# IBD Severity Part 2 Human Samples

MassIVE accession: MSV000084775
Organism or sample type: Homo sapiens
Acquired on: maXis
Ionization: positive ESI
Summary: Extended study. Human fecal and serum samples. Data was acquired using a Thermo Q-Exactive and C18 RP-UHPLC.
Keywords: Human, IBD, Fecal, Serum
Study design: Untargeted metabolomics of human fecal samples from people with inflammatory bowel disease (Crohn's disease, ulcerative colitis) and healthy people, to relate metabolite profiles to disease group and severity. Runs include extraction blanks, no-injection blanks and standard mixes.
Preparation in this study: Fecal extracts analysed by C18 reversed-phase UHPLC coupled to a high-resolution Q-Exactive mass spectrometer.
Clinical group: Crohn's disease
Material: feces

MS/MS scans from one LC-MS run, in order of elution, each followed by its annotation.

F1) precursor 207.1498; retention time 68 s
{"productMz": [65.0387,72.0820,91.0534,92.0566,115.0527,117.0558,118.0660,142.0619], "abundance": [105,95,999,125,77,74,146,42], "annotation": ["C5H5+ loss of C7H14N2O","","C7H7+ loss of C5H12N2O","","C9H7+ loss of C3H12N2O","","",""]}
ID: Ion formula C12H19N2O+; adduct and structure open. Confidence 0.99.

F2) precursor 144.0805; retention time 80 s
{"productMz": [65.0365,89.0375,90.0452,91.0526,92.0547,102.0448,115.0532,116.0581,117.0562,127.0531,128.0468,141.0552,142.0636,144.0788], "abundance": [74,271,219,323,40,82,999,217,508,84,56,39,145,160], "annotation": ["","C7H5+ loss of C3H5N","C7H6+•","C7H7+ loss of C3H3N","","","C9H7+ loss of CH3N","","C8H7N+•","C10H7+ loss of NH3","","","","C10H10N+ (precursor)"]}
ID: Ion formula C10H10N+; adduct and structure open. Likely class: Indoles and derivatives. Confidence 1.00.

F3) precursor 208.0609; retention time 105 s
{"productMz": [77.0364,79.0531,89.0382,92.0486,106.0639,107.0513,116.0484,117.0547,133.0491,134.0586,144.0430,145.0479,148.0383,162.0539], "abundance": [35,36,156,87,56,89,704,65,36,278,725,69,85,999], "annotation": ["","","C7H5+ loss of C3H5NO4","C6H6N+ loss of C4H4O4","C7H8N+ loss of C3H2O4","","C8H6N+ loss of C2H4O4","","","C8H8NO+ loss of C2H2O3","C9H6NO+ loss of CH2O2 + H2O","","C8H6NO2+ loss of C2H4O2","C9H8NO2+ loss of CH2O2"]}
ID: Likely formula C10H9NO4 ([M+H]+, ion C10H10NO4+). Likely class: Indoles and derivatives. Confidence 0.98.
Ranked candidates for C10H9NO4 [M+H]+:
2-(7-hydroxy-2-oxo-1,3-dihydroindol-3-yl)acetic acid, O=C(O)CC1C(=O)Nc2c(O)cccc21, p=0.14
2-(6-hydroxy-2-oxo-1,3-dihydroindol-3-yl)acetic acid, O=C(O)CC1C(=O)Nc2cc(O)ccc21, p=0.05
2-(5-hydroxy-2-oxo-1,3-dihydroindol-3-yl)acetic acid, O=C(O)CC1C(=O)Nc2ccc(O)cc21 (in silico), p=0.03
other, p=0.78

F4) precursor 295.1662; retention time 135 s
{"productMz": [86.0937,91.0532,92.0559,108.0424,109.0621,118.0648,119.0475,120.0516,121.0625,132.0750,134.0568,136.0746,137.0777,186.9204], "abundance": [11,559,47,13,12,42,418,18,16,13,13,999,69,12], "annotation": ["","C7H7+","","","","","C8H7O+ loss of C7H16N2O3","","","","","C8H10NO+ loss of C7H13NO3","",""]}
ID: Tentative: H-Tyr-Leu-OH (C15H22N2O4, [M+H]+), CC(C)CC(NC(=O)C(N)Cc1ccc(O)cc1)C(=O)O, or a close isomer. The isomer H-Tyr-Ile-OH (CCC(C)C(NC(=O)C(N)Cc1ccc(O)cc1)C(=O)O) fits about as well.

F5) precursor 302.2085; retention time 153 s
{"productMz": [70.0640,72.0804,84.0796,86.0950,87.1019,91.0554,110.0698,118.0850,129.0992,130.0650,141.0992,157.1344,158.0519,239.0357], "abundance": [95,169,61,999,59,80,63,67,79,73,85,161,66,101], "annotation": ["C4H8N+","C4H10N+","C5H10N+","C5H12N+","","","C5H8N3+ loss of C9H20O4","C5H12NO2+ loss of C9H16N2O2","","C9H8N+ loss of C5H20N2O4","","","",""]}
ID: Likely formula C14H27N3O4 ([M+H]+, ion C14H28N3O4+). Confidence 0.94.
Ranked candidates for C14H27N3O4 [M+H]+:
Leu-Ala-Val, CC(C)CC(N)C(=O)NC(C)C(=O)NC(C(=O)O)C(C)C, p=0.29
Ile-Ala-Val, CCC(C)C(N)C(=O)NC(C)C(=O)NC(C(=O)O)C(C)C, p=0.15
Ala-Ile-Val, CCC(C)C(NC(=O)C(C)N)C(=O)NC(C(=O)O)C(C)C, p=0.10
Ala-Leu-Val, CC(C)CC(NC(=O)C(C)N)C(=O)NC(C(=O)O)C(C)C, p=0.09
other, p=0.37

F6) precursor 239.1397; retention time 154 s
{"productMz": [70.0630,80.0472,84.0801,94.0643,106.0650,107.0678,115.0539,118.0622,119.0726,120.0789,132.0805,134.0951,135.0975,176.1091], "abundance": [152,89,185,76,71,92,57,117,95,154,61,999,221,53], "annotation": ["","","C5H10N+ loss of C7H9NO3","C6H8N+ loss of C6H11NO3","C7H8N+ loss of C5H11NO3","","C9H7+ loss of C3H12N2O3","","","C8H10N+ loss of C4H9NO3","C9H10N+ loss of C3H9NO3","C9H12N+ loss of C3H7NO3","",""]}
ID: Likely formula C12H18N2O3 ([M+H]+, ion C12H19N2O3+). Likely class: Carboxylic acids and derivatives. Confidence 0.91.
Ranked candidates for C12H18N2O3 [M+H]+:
CC(=O)NC(CCCCn1cccc1)C(=O)O (in silico), p=0.21
other, p=0.79

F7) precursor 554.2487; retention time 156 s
{"productMz": [86.0956,110.0723,120.0800,145.0599,165.0541,182.0825,188.1032,201.1224,260.0867,261.0894,325.1005,327.1613,345.1786,373.1739], "abundance": [234,66,52,180,111,81,170,200,999,92,59,57,52,64], "annotation": ["C5H12N+","","C8H10N+","C5H9N2O3+","C9H9O3+","","","C9H17N2O3+","","","C14H17N2O7+","","C19H25N2O4+","C20H25N2O5+ loss of C4H11N3O5"]}
ID: Likely formula C24H35N5O10 ([M+H]+, ion C24H36N5O10+). Confidence 0.94.

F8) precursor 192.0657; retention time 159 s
{"productMz": [77.0390,91.0537,101.0370,102.0353,104.0492,105.0494,117.0563,118.0630,119.0500,128.0482,129.0490,132.0432,146.0586,147.0624], "abundance": [34,137,47,12,75,18,41,115,20,999,86,220,484,38], "annotation": ["C6H5+ loss of C4H5NO3","C7H7+ loss of C3H3NO3","C8H5+ loss of C2H5NO3","","C7H6N+ loss of C3H4O3","","","C8H8N+ loss of C2H2O3","","C9H6N+ loss of CH2O2 + H2O","","C8H6NO+ loss of C2H4O2","C9H8NO+ loss of CH2O2",""]}
ID: Putatively (2-oxo-2,3-dihydro-1H-indol-3-yl)acetic acid (C10H9NO3, [M+H]+): O=C(O)CC1C(=O)Nc2ccccc21 Ambiguous: 2-oxo-1,2,3,4-tetrahydroquinoline-4-carboxylic acid (O=C1CC(C(=O)O)c2ccccc2N1) fits too.

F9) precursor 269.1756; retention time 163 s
{"productMz": [81.0686,91.0533,93.0690,95.0844,105.0693,107.0843,119.0834,131.0838,133.1003,141.0224,145.0995,159.0315,177.0427,195.0560], "abundance": [338,613,497,541,999,394,487,262,647,231,308,298,438,282], "annotation": ["C6H9+ loss of C9H16O4","C7H7+ loss of C8H18O4","C7H9+ loss of C8H16O4","C7H11+ loss of C8H14O4","C8H9+ loss of C7H16O4","C8H11+ loss of C7H14O4","C9H11+ loss of C6H14O4","C10H11+ loss of C5H14O4","C10H13+ loss of C5H12O4","","C11H13+ loss of C4H12O4","","",""]}
ID: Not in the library, but it fragments like 3-methylidene-4-[(E)-3-methyl-4-(4-methyl-5-oxooxolan-2-yl)but-2-enyl]oxolan-2-one (C=C1C(=O)OCC1CC=C(C)CC1CC(C)C(=O)O1) offset by +4.0313 = +H4. So [M+H]+ of C15H24O4. The link is tentative.

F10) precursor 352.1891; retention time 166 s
{"productMz": [70.0641,84.0789,110.0713,120.0805,129.1010,136.0750,138.0691,145.0333,162.0888,167.0113,175.0545,177.0238,193.1021,244.1732], "abundance": [84,191,124,415,102,999,60,55,77,70,57,79,101,58], "annotation": ["C4H8N+","","","C8H10N+","C6H13N2O+","C8H10NO+","","","C10H12NO+ loss of C7H14N2O4","","","","",""]}
ID: Likely formula C17H25N3O5 ([M+H]+, ion C17H26N3O5+). Confidence 0.93.
Ranked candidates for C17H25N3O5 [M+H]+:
Gly-Tyr-Leu, CC(C)CC(NC(=O)C(Cc1ccc(O)cc1)NC(=O)CN)C(=O)O, p=0.07
Gly-Leu-Tyr, CC(C)CC(NC(=O)CN)C(=O)NC(Cc1ccc(O)cc1)C(=O)O, p=0.04
other, p=0.89

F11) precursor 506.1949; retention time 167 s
{"productMz": [119.0718,120.0781,136.0746,146.0591,252.0997,254.1174,269.1268,270.1308,298.1078,315.1334,316.1346,433.1730,461.1686,478.1968], "abundance": [351,139,331,110,117,255,910,156,342,999,212,91,88,164], "annotation": ["C8H9N+•","","C8H10NO+","C9H8NO+","C16H14NO2+","","C16H17N2O2+","","C20H14N2O+•","","","C25H25N2O5+ loss of C2H3NO2","C26H25N2O6+ loss of CH3NO",""]}
ID: Likely formula C27H27N3O7 ([M+H]+, ion C27H28N3O7+). Confidence 0.97.
Ranked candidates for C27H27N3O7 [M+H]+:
NC1Cc2ccc(O)c(c2)Oc2ccc(cc2)CC(C(=O)O)NC(=O)C(Cc2ccc(O)cc2)NC1=O (in silico), p=0.14
NC1Cc2ccc(cc2)Oc2cc(ccc2O)CC(C(=O)O)N=C(O)C(Cc2ccc(O)cc2)N=C1O (in silico), p=0.03
other, p=0.83

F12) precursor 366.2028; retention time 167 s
{"productMz": [70.0641,72.0796,119.0472,120.0822,123.0280,136.0749,137.0766,143.1163,158.0936,170.0614,173.1265,177.0549,213.1199,226.0823], "abundance": [150,61,63,151,71,999,67,63,55,51,108,155,49,59], "annotation": ["C4H8N+","C4H10N+","C8H7O+","","C3H7O5+","C8H10NO+","","C7H15N2O+","","","C8H17N2O2+ loss of C10H11NO3","C13H7N+•","",""]}
ID: Likely formula C18H27N3O5 ([M+H]+, ion C18H28N3O5+). Confidence 0.93.

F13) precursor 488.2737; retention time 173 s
{"productMz": [70.0642,72.0800,84.0429,86.0950,101.0692,102.0541,132.1016,183.1110,197.1290,201.1237,211.1068,242.1493,243.1374,260.1572], "abundance": [176,255,397,291,479,295,565,894,580,999,180,808,500,211], "annotation": ["C4H8N+","C4H10N+","C4H6NO+","C5H12N+","C4H9N2O+","C4H8NO2+","C6H14NO2+","C9H15N2O2+","","C12H15N3+•","C10H15N2O3+","","C16H19O2+","C11H22N3O4+"]}
ID: Likely formula C21H37N5O8 ([M+H]+, ion C21H38N5O8+). Confidence 0.95.

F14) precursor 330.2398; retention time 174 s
{"productMz": [70.0633,72.0801,84.0792,86.0958,91.0539,110.0715,128.1060,132.1011,170.0594,171.1458,173.1272,187.0059,223.0298,231.1683], "abundance": [89,999,174,576,191,164,177,131,86,203,260,109,89,117], "annotation": ["","C4H10N+","C5H10N+","C5H12N+","C7H7+","","C7H14NO+","C6H14NO2+ loss of C10H18N2O2","C11H8NO+ loss of C5H24N2O3","","C8H17N2O2+ loss of C8H15NO2","","","C11H23N2O3+ loss of C5H9NO"]}
ID: Likely formula C16H31N3O4 ([M+H]+, ion C16H32N3O4+). Confidence 0.99.
Ranked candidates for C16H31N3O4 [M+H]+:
Val-Val-Ile, CCC(C)C(NC(=O)C(NC(=O)C(N)C(C)C)C(C)C)C(=O)O, p=0.25
Val-Val-Leu, CC(C)CC(NC(=O)C(NC(=O)C(N)C(C)C)C(C)C)C(=O)O, p=0.07
other, p=0.68

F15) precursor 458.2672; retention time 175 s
{"productMz": [72.0795,107.0480,123.0427,165.0545,205.1327,206.1172,220.1350,221.1278,222.1113,223.1154,277.1904,292.2018,293.1839,458.2637], "abundance": [201,173,174,129,97,595,115,207,999,161,114,101,97,344], "annotation": ["C4H10N+","C7H7O+","C7H7O2+","","C12H17N2O+","C12H16NO2+","","C12H17N2O2+","C12H16NO3+","","C16H25N2O2+ loss of C9H11NO3","C21H26N+ loss of C4H10N2O5","C16H25N2O3+ loss of C9H11NO2","C25H36N3O5+ (precursor)"]}
ID: Likely formula C25H35N3O5 ([M+H]+, ion C25H36N3O5+). Confidence 0.96.
Ranked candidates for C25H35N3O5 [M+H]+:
NCCCCN(CCCNC(=O)CCc1ccc(O)cc1)C(=O)CCc1ccc(O)c(O)c1 (in silico), p=0.10
NCCCCN(CCCNC(=O)CCc1ccc(O)c(O)c1)C(=O)CCc1ccc(O)cc1 (in silico), p=0.06
other, p=0.84

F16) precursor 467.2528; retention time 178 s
{"productMz": [70.0650,84.0788,86.0954,120.0795,129.1014,176.1072,187.0963,187.1425,197.1284,215.1379,219.1326,221.1261,231.1118,249.1203], "abundance": [96,172,678,999,253,645,98,408,121,155,149,341,271,120], "annotation": ["C4H8N+","","C5H12N+","C8H10N+","C6H13N2O+","","C10H11N4+","C9H19N2O2+","","C10H19N2O3+","C9H19N2O4+","C12H17N2O2+","C13H15N2O2+","C13H17N2O3+"]}
ID: Likely formula C22H34N4O7 ([M+H]+, ion C22H35N4O7+). Confidence 0.95.
Ranked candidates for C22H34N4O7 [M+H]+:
CC(C)CC(NC(=O)C(NC(=O)C(N)Cc1ccccc1)C(C)O)C(=O)NC(CO)C(=O)O (in silico), p=0.16
CCC(C)C(NC(=O)C(NC(=O)C(N)Cc1ccccc1)C(C)O)C(=O)NC(CO)C(=O)O (in silico), p=0.07
other, p=0.77

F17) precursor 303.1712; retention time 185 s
{"productMz": [70.0636,86.0975,96.0792,106.0640,120.0805,121.0882,124.0743,134.0946,138.0904,143.1191,145.0273,162.0910,180.1005,181.1031], "abundance": [148,135,131,103,329,318,515,146,185,127,96,121,999,91], "annotation": ["C4H8N+","","C6H10N+","C7H8N+ loss of C10H15NO3","C8H10N+ loss of C9H13NO3","C8H11N+•","C7H10NO+ loss of C10H13NO2","C9H12N+ loss of C8H11NO3","C8H12NO+ loss of C9H11NO2","","C9H5O2+ loss of C8H18N2O","C10H12NO+ loss of C7H11NO2","C10H14NO2+ loss of C7H9NO",""]}
ID: Ion formula C17H23N2O3+; adduct and structure open. Confidence 0.99.

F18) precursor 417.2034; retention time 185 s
{"productMz": [72.0809,84.0792,86.0958,110.0693,120.0814,123.0423,136.0739,165.0527,169.0727,236.1270,237.1299,253.1532,254.1576,255.1612], "abundance": [249,135,169,74,111,477,79,311,89,999,151,495,75,68], "annotation": ["C4H10N+","C5H10N+","C5H12N+","","","C7H7O2+","C8H10NO+","C9H9O3+","","C13H18NO3+ loss of C9H11NO3","","C13H21N2O3+ loss of C9H8O3","",""]}
ID: Likely formula C22H28N2O6 ([M+H]+, ion C22H29N2O6+). Likely class: Phenols. Confidence 0.94.
Ranked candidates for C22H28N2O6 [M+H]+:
O=C(CCc1ccc(O)c(O)c1)NCCCCNC(=O)CCc1ccc(O)c(O)c1 (in silico), p=0.20
O=C(CCc1ccc(O)cc1O)NCCCCNC(=O)CCc1ccc(O)cc1O, p=0.04
other, p=0.76

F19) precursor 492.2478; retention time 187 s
{"productMz": [70.0649,72.0803,74.0592,84.0793,120.0799,159.1105,187.1069,188.0693,189.0753,205.0950,245.0896,288.1532,306.1425,315.1326], "abundance": [127,256,120,126,188,905,340,999,134,672,161,156,413,187], "annotation": ["C4H8N+","C4H10N+","C3H8NO+","C5H10N+","C8H10N+","","C8H15N2O3+","C11H10NO2+","","C11H13N2O2+","C13H13N2O3+","C12H22N3O5+","C15H20N3O4+ loss of C8H14N2O3","C17H19N2O4+ loss of C6H15N3O3"]}
ID: Likely formula C23H33N5O7 ([M+H]+, ion C23H34N5O7+). Confidence 0.95.
Ranked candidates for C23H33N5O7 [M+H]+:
CC(C)C(NC(=O)C(N)CO)C(=O)NC(C(=O)NC(Cc1c[nH]c2ccccc12)C(=O)O)C(C)O (in silico), p=0.21
other, p=0.79

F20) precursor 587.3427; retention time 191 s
{"productMz": [84.0431,86.0959,101.0705,118.0852,183.1137,196.1445,197.1283,201.1226,211.1074,228.1332,229.1177,339.1641,341.2173,357.1776], "abundance": [236,288,999,215,354,224,199,696,546,280,382,615,380,930], "annotation": ["C4H6NO+","C5H12N+","C4H9N2O+","C5H12NO2+","","","","C9H17N2O3+","C10H15N2O3+","C10H18N3O3+","","","","C17H27NO7+•"]}
ID: Likely formula C26H46N6O9 ([M+H]+, ion C26H47N6O9+). Confidence 0.94.

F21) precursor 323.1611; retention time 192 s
{"productMz": [77.0391,84.0782,96.0800,120.0801,122.0603,124.0752,125.0808,136.0745,137.0790,138.0898,164.0692,165.0732,182.0811,218.1208], "abundance": [23,24,86,29,50,378,30,835,79,34,999,95,74,28], "annotation": ["","","C6H10N+","","","C7H10NO+ loss of C9H13NO4","","C8H10NO+ loss of C8H13NO4","","","C9H10NO2+ loss of C7H13NO3","","",""]}
ID: Ion formula C16H23N2O5+; adduct and structure open. Confidence 0.98.

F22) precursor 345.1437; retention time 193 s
{"productMz": [72.0798,84.0807,86.0958,87.0986,120.0797,133.0363,136.0741,146.0582,148.1135,159.0910,185.1645,209.9944,231.1731,345.1428], "abundance": [367,134,999,103,142,85,165,79,67,114,78,81,79,233], "annotation": ["C4H10N+","C5H10N+","C5H12N+","","C8H10N+","C5H6N2NaO+","C8H10NO+","C9H8NO+ loss of C7H14NNaO4","","C10H11N2+ loss of C6H11NaO5","","","","C16H22N2NaO5+ (precursor)"]}
ID: Ion formula C16H22N2NaO5+; adduct and structure open. This ion alone may not settle the call. Confidence 0.96.

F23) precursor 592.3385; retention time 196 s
{"productMz": [86.0960,101.0714,116.0704,120.0789,136.0755,157.1005,182.0516,185.0901,199.1757,215.1360,227.1767,279.1341,280.1361,366.1644], "abundance": [120,77,108,99,94,125,76,186,233,131,106,999,179,300], "annotation": ["C5H12N+","","C5H10NO2+","C8H10N+","C8H10NO+","C12H13+","","C8H13N2O3+","","","C17H23+","","",""]}
ID: Likely formula C29H45N5O8 ([M+H]+, ion C29H46N5O8+). Likely class: Polypeptides. Confidence 0.93.
Ranked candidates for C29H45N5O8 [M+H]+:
CCC(C)C(N)C(=O)NC(C(=O)NC(CO)C(=O)N1CCCC1C(=O)NC(Cc1ccc(O)cc1)C(=O)O)C(C)CC (in silico), p=0.05
CC(C)CC(N)C(=O)NC(CC(C)C)C(=O)NC(CO)C(=O)N1CCCC1C(=O)NC(Cc1ccc(O)cc1)C(=O)O (in silico), p=0.04
CCC(C)C(NC(=O)C(N)CC(C)C)C(=O)NC(CO)C(=O)N1CCCC1C(=O)NC(Cc1ccc(O)cc1)C(=O)O (in silico), p=0.03
other, p=0.88

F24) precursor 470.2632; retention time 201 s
{"productMz": [72.0801,84.0429,86.0953,101.0704,129.0650,132.1015,183.1119,184.1147,193.0967,197.1278,211.1060,242.1504,243.1345,339.1614], "abundance": [128,491,355,406,99,222,999,177,111,393,284,347,345,116], "annotation": ["C4H10N+","C4H6NO+","C5H12N+","C4H9N2O+","C5H9N2O2+","C6H14NO2+","C9H15N2O2+","","C10H13N2O2+","C10H17N2O2+","C10H15N2O3+","","","C15H23N4O5+ loss of C6H13NO2"]}
ID: Likely formula C21H35N5O7 ([M+H]+, ion C21H36N5O7+). Likely class: Polypeptides. Confidence 0.93.

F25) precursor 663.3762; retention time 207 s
{"productMz": [70.0634,86.0955,157.1327,173.1225,185.0889,185.1271,201.1205,244.1267,279.1320,280.1365,298.2118,366.1635,367.2346,385.2445], "abundance": [129,83,123,65,74,248,105,66,999,197,121,291,81,154], "annotation": ["C4H8N+","C5H12N+","C8H17N2O+","","","C9H17N2O2+","","C10H18N3O4+","","","","C17H24N3O6+","C23H31N2O2+","C23H33N2O3+"]}
ID: Likely formula C32H50N6O9 ([M+H]+, ion C32H51N6O9+). Likely class: Polypeptides. Confidence 0.90.

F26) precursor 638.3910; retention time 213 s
{"productMz": [70.0638,86.0958,183.1470,186.1229,187.1242,211.1442,212.1459,214.1179,215.1378,216.1419,311.1711,424.2524,425.2761,426.2767], "abundance": [36,26,147,214,42,165,34,233,999,120,129,49,194,54], "annotation": ["","","C10H19N2O+","C8H16N3O2+","","","","","C10H19N2O3+","","","C20H34N5O5+","C26H37N2O3+",""]}
ID: Likely formula C30H51N7O8 ([M+H]+, ion C30H52N7O8+). Confidence 0.92.

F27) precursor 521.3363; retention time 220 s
{"productMz": [86.0953,120.0821,133.0250,166.0863,180.1010,199.1796,200.1840,227.1753,228.1746,233.1521,273.1226,295.1640,304.1742,337.2515], "abundance": [824,71,55,79,143,999,63,533,81,78,63,263,53,75], "annotation": ["C5H12N+","","","","C10H14NO2+","C11H23N2O+","","","","C15H21O2+","C15H17N2O3+","C15H23N2O4+","C14H26NO6+","C24H33O+ loss of C3H12N4O5"]}
ID: Likely formula C27H44N4O6 ([M+H]+, ion C27H45N4O6+). Confidence 0.95.

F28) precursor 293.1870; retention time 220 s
{"productMz": [86.0950,91.0535,93.0691,95.0593,103.0509,109.0676,110.0553,117.0676,120.0794,121.0821,166.0879], "abundance": [97,69,69,69,212,69,50,64,999,181,50], "annotation": ["C5H12N+","C7H7+","C7H9+","C5H7N2+ loss of C11H18O3","","","","","C8H10N+ loss of C8H15NO3","",""]}
ID: Likely formula C16H24N2O3 ([M+H]+, ion C16H25N2O3+). Confidence 0.97.
Ranked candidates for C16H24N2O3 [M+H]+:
COC(=O)C(CC(C)C)NC(=O)C(N)Cc1ccccc1, p=0.12
CCC(C)C(NC(=O)C(N)Cc1ccccc1)C(=O)OC (in silico), p=0.04
other, p=0.84

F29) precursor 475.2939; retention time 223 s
{"productMz": [70.0640,71.0678,72.0797,86.0947,120.0796,121.0821,183.1478,217.1333,219.1486,220.1529,229.1541,230.1572,307.1277,376.2229], "abundance": [380,23,85,20,541,40,46,29,130,28,999,161,17,25], "annotation": ["C4H8N+","","C4H10N+","","C8H10N+","","C10H19N2O+","","C13H19N2O+","","C11H21N2O3+","","",""]}
ID: Ion formula C25H39N4O5+; adduct and structure open. Confidence 1.00.

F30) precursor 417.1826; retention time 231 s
{"productMz": [84.0795,95.0850,107.0485,130.0634,144.0801,146.0566,151.0361,167.0688,188.0697,220.1294,232.1330,234.0882,275.1438,294.1124], "abundance": [59,54,962,265,167,131,64,58,999,55,134,75,67,282], "annotation": ["C5H10N+","C7H11+","C7H7O+","C9H8N+","C10H10N+","","","C9H11O3+","C11H10NO2+","","","C16H12NO+ loss of C9H13NO3","","C21H14N2+•"]}
ID: Likely formula C25H24N2O4 ([M+H]+, ion C25H25N2O4+). Confidence 0.93.

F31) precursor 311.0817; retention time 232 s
{"productMz": [65.0374,92.0485,108.0435,127.0488,141.0517,154.0602,155.0673,156.0100,156.0758,157.0791,173.0575,218.0213,245.1026,311.0810], "abundance": [55,476,601,65,87,130,57,283,999,57,134,72,89,58], "annotation": ["C5H5+","C6H6N+ from *c1ccc(N)cc1","C6H6NO+","C5H7N2O2+ loss of C7H8N2O2S","","C6H8N3O2+ from *Nc1cc(OC)nc(OC)n1","","C6H6NO2S+ from *S(=O)(=O)c1ccc(N)cc1","C6H10N3O2+ from *Nc1cc(OC)nc(OC)n1","","","C6H8N3O4S+ from *S(=O)(=O)Nc1cc(OC)nc(OC)n1","C12H13N4O2+ loss of H2O2S","C12H15N4O4S+ (precursor)"]}
ID: Level 2: Sulfadimethoxine | C12H14N4O4S | [M+H]+ | COc1cc(NS(=O)(=O)c2ccc(N)cc2)nc(OC)n1

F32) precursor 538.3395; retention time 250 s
{"productMz": [130.0496,148.0601,209.1319,213.1642,225.1646,227.1430,227.1765,230.1010,319.2446,320.2482,337.2544,338.2589,484.3080,485.3136], "abundance": [250,933,168,146,110,145,143,126,439,150,999,211,840,347], "annotation": ["C5H8NO3+","C5H10NO4+ from *NC(CCC(=O)O)C(=O)O","C16H17+","","","","C17H23+","C10H16NO5+ from *C(C)CCC(=O)NC(CCC(=O)O)C(=O)O","C17H35O5+","","C17H37O6+","","",""]}
ID: [M+H]+ of Glu-CA (C29H47NO8); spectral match. CC(CCC(=O)NC(CCC(=O)O)C(=O)O)C1CCC2C3C(O)CC4CC(O)CCC4(C)C3CC(O)C12C

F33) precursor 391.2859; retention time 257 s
{"productMz": [93.0691,105.0689,107.0842,119.0844,133.1002,145.0999,147.1152,159.1143,161.1316,173.1331,199.1496,211.1485,337.2507,355.2621], "abundance": [325,375,347,490,435,562,909,308,301,367,368,290,518,999], "annotation": ["C7H9+","C8H9+","C8H11+","C9H11+","C10H13+","C11H13+","C11H15+","C12H15+","C12H17+","","","","C24H33O+ loss of 3 H2O","C24H35O2+ loss of 2 H2O"]}
ID: cholic acid, CC(CCC(=O)O)C1CCC2C3C(O)CC4CC(O)CCC4(C)C3CC(O)C12C or a close isomer (C24H40O5, [M+H-H2O]+). Confidence 0.91.
Ranked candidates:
3alpha,12alpha-Dihydroxy-5beta-chol-8-en-24-oic Acid, CC(CCC(=O)O)C1CCC2C3=C(CC(O)C21C)C1(C)CCC(O)CC1CC3 as [M+H]+, p=0.16
cholic acid, CC(CCC(=O)O)C1CCC2C3C(O)CC4CC(O)CCC4(C)C3CC(O)C12C as [M+H-H2O]+, p=0.10
avicholic acid, CC(CCC(=O)O)C1C(O)CC2C3C(O)CC4CC(O)CCC4(C)C3CCC21C as [M+H-H2O]+, p=0.03
other, p=0.71
